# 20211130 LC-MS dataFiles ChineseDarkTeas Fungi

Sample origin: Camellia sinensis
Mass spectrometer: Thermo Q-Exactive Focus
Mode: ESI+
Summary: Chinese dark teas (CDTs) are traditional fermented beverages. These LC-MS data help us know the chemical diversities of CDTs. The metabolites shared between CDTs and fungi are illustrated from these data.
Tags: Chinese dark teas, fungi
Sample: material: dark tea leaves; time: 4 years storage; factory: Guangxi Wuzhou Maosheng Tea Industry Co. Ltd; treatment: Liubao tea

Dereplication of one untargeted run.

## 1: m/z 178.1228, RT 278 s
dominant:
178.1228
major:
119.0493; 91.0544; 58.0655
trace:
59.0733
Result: Ion formula C11H16NO+; adduct and structure open. Likely class: Benzene and substituted derivatives. Estimated probability 1.00.
Chance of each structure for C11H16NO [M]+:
  (3-formylphenyl)methyl-trimethylazanium, C[N+](C)(C)Cc1cccc(C=O)c1 0.34
  (2-formylphenyl)methyl-trimethylazanium, C[N+](C)(C)Cc1ccccc1C=O 0.27
  trimethyl(phenacyl)azanium, C[N+](C)(C)CC(=O)c1ccccc1 0.16
  (4-formylphenyl)methyl-trimethylazanium, C[N+](C)(C)Cc1ccc(C=O)cc1 0.04
  other 0.19
Assigned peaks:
  178.1228 C11H16NO+ precursor
  119.0493 C8H7O+
  91.0544 C7H7+
  58.0655 C3H8N+

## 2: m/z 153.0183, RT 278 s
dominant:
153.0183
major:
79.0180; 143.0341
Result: Ion formula C7H5O4+; adduct and structure open. Estimated probability 0.95.
Assigned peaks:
  153.0183 C7H5O4+ precursor
  79.0180 C5H3O+

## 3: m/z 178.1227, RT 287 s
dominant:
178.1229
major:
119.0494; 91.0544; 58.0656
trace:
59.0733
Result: Ion formula C11H16NO+; adduct and structure open. Likely class: Benzene and substituted derivatives. Estimated probability 1.00.
Chance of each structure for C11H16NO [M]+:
  (3-formylphenyl)methyl-trimethylazanium, C[N+](C)(C)Cc1cccc(C=O)c1 0.34
  (2-formylphenyl)methyl-trimethylazanium, C[N+](C)(C)Cc1ccccc1C=O 0.27
  trimethyl(phenacyl)azanium, C[N+](C)(C)CC(=O)c1ccccc1 0.16
  (4-formylphenyl)methyl-trimethylazanium, C[N+](C)(C)Cc1ccc(C=O)cc1 0.04
  other 0.19
Assigned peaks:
  178.1229 C11H16NO+ precursor
  119.0494 C8H7O+
  91.0544 C7H7+
  58.0656 C3H8N+

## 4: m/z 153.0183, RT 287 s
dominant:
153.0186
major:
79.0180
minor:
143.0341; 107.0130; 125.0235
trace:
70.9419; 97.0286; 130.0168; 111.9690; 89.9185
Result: Gallic acid, O=C(O)c1cc(O)c(O)c(O)c1; C7H6O5, [M+H-H2O]+. No standard was run. Likely class: Benzene and substituted derivatives. Estimated probability 0.98.
Chance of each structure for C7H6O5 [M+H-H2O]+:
  Gallic acid, O=C(O)c1cc(O)c(O)c(O)c1 0.98
  other 0.02
Assigned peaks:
  153.0186 C7H5O4+ precursor
  125.0235 C6H5O3+
  97.0286 C5H5O2+
  79.0180 C5H3O+

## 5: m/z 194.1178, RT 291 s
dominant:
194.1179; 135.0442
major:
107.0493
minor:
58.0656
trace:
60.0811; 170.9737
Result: C11H16NO2+; most likely C11H16NO2 as [M]+. No structure assigned. Estimated probability 0.88.
Chance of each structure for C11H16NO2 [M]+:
  (4-carboxyphenyl)methyl-trimethylazanium, C[N+](C)(C)Cc1ccc(C(=O)O)cc1 0.52
  (3-carboxyphenyl)methyl-trimethylazanium, C[N+](C)(C)Cc1cccc(C(=O)O)c1 0.06
  other 0.42
Assigned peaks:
  194.1179 C11H16NO2+ precursor
  135.0442 C8H7O2+
  107.0493 C7H7O+
  58.0656 C3H8N+

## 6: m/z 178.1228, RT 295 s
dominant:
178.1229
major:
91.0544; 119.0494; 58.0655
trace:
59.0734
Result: Ion formula C11H16NO+; adduct and structure open. Likely class: Benzene and substituted derivatives. Estimated probability 1.00.
Chance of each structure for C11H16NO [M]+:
  (3-formylphenyl)methyl-trimethylazanium, C[N+](C)(C)Cc1cccc(C=O)c1 0.34
  (2-formylphenyl)methyl-trimethylazanium, C[N+](C)(C)Cc1ccccc1C=O 0.27
  trimethyl(phenacyl)azanium, C[N+](C)(C)CC(=O)c1ccccc1 0.16
  (4-formylphenyl)methyl-trimethylazanium, C[N+](C)(C)Cc1ccc(C=O)cc1 0.04
  other 0.19
Assigned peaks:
  178.1229 C11H16NO+ precursor
  119.0494 C8H7O+
  91.0544 C7H7+
  58.0655 C3H8N+

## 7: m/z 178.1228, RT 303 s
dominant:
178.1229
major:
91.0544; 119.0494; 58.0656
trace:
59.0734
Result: Ion formula C11H16NO+; adduct and structure open. Estimated probability 1.00.
Chance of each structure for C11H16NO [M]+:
  (3-formylphenyl)methyl-trimethylazanium, C[N+](C)(C)Cc1cccc(C=O)c1 0.34
  (2-formylphenyl)methyl-trimethylazanium, C[N+](C)(C)Cc1ccccc1C=O 0.27
  trimethyl(phenacyl)azanium, C[N+](C)(C)CC(=O)c1ccccc1 0.16
  (4-formylphenyl)methyl-trimethylazanium, C[N+](C)(C)Cc1ccc(C=O)cc1 0.04
  other 0.19
Assigned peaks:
  178.1229 C11H16NO+ precursor
  119.0494 C8H7O+
  91.0544 C7H7+
  58.0656 C3H8N+

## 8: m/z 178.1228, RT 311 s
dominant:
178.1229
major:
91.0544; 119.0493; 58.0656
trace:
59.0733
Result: Ion formula C11H16NO+; adduct and structure open. Estimated probability 1.00.
Chance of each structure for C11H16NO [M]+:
  (3-formylphenyl)methyl-trimethylazanium, C[N+](C)(C)Cc1cccc(C=O)c1 0.34
  (2-formylphenyl)methyl-trimethylazanium, C[N+](C)(C)Cc1ccccc1C=O 0.27
  trimethyl(phenacyl)azanium, C[N+](C)(C)CC(=O)c1ccccc1 0.16
  (4-formylphenyl)methyl-trimethylazanium, C[N+](C)(C)Cc1ccc(C=O)cc1 0.04
  other 0.19
Assigned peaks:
  178.1229 C11H16NO+ precursor
  119.0493 C8H7O+
  91.0544 C7H7+
  58.0656 C3H8N+

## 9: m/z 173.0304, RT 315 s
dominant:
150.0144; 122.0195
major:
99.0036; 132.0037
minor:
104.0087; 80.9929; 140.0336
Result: No annotation.

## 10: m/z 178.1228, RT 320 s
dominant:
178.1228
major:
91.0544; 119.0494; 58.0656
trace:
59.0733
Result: Ion formula C11H16NO+; adduct and structure open. Likely class: Benzene and substituted derivatives. Estimated probability 1.00.
Chance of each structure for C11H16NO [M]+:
  (3-formylphenyl)methyl-trimethylazanium, C[N+](C)(C)Cc1cccc(C=O)c1 0.34
  (2-formylphenyl)methyl-trimethylazanium, C[N+](C)(C)Cc1ccccc1C=O 0.27
  trimethyl(phenacyl)azanium, C[N+](C)(C)CC(=O)c1ccccc1 0.16
  (4-formylphenyl)methyl-trimethylazanium, C[N+](C)(C)Cc1ccc(C=O)cc1 0.04
  other 0.19
Assigned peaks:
  178.1228 C11H16NO+ precursor
  119.0494 C8H7O+
  91.0544 C7H7+
  58.0656 C3H8N+

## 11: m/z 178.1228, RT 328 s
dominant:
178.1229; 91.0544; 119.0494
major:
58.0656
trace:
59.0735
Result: Ion formula C11H16NO+; adduct and structure open. Likely class: Benzene and substituted derivatives. Estimated probability 1.00.
Chance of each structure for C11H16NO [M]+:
  (3-formylphenyl)methyl-trimethylazanium, C[N+](C)(C)Cc1cccc(C=O)c1 0.34
  (2-formylphenyl)methyl-trimethylazanium, C[N+](C)(C)Cc1ccccc1C=O 0.27
  trimethyl(phenacyl)azanium, C[N+](C)(C)CC(=O)c1ccccc1 0.16
  (4-formylphenyl)methyl-trimethylazanium, C[N+](C)(C)Cc1ccc(C=O)cc1 0.04
  other 0.19
Assigned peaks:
  178.1229 C11H16NO+ precursor
  119.0494 C8H7O+
  91.0544 C7H7+
  58.0656 C3H8N+

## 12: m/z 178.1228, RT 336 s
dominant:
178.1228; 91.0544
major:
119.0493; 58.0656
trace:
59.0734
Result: Ion formula C11H16NO+; adduct and structure open. Estimated probability 1.00.
Chance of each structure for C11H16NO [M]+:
  (3-formylphenyl)methyl-trimethylazanium, C[N+](C)(C)Cc1cccc(C=O)c1 0.34
  (2-formylphenyl)methyl-trimethylazanium, C[N+](C)(C)Cc1ccccc1C=O 0.27
  trimethyl(phenacyl)azanium, C[N+](C)(C)CC(=O)c1ccccc1 0.16
  (4-formylphenyl)methyl-trimethylazanium, C[N+](C)(C)Cc1ccc(C=O)cc1 0.04
  other 0.19
Assigned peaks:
  178.1228 C11H16NO+ precursor
  119.0493 C8H7O+
  91.0544 C7H7+
  58.0656 C3H8N+
